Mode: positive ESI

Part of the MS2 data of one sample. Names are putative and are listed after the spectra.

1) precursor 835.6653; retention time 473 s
peak 776.5886 / 17;
peak 652.6086 / 28;
peak 651.5215 / 5;
peak 633.8709 / 4;
peak 184.0735 / 58;
peak 146.9819 / 100 C2H5NaO4P+;
peak 87.0999 / 5;
peak 86.0966 / 82 C5H12N+;
peak 71.0862 / 4 C5H11+;
peak 57.0704 / 4 C4H9+
2) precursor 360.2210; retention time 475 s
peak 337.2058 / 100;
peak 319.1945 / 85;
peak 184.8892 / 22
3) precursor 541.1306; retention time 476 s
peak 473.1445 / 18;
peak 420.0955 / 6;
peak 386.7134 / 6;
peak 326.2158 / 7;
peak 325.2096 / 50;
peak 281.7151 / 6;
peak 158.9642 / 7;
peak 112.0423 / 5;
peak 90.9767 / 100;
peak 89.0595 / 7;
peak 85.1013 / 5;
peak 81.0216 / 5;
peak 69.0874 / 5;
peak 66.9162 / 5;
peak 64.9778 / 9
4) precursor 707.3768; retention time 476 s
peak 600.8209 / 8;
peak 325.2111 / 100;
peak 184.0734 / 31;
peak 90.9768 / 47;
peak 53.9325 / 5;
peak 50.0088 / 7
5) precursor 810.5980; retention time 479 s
peak 184.0735 / 100 C5H15NO4P+;
peak 146.9822 / 13;
peak 86.0966 / 14 C5H12N+

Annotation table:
1 (835.6653): C47H93N2NaO6P+; most likely C47H93N2O6P as [M+Na]+. No structure assigned. Likely class: Sphingolipids.
2 (360.2210): Unassigned.
3 (541.1306): No annotation.
4 (707.3768): Unknown.
5 (810.5980): C46H85NO8P+; most likely C46H84NO8P as [M+H]+. No structure assigned. Likely class: Glycerophospholipids.
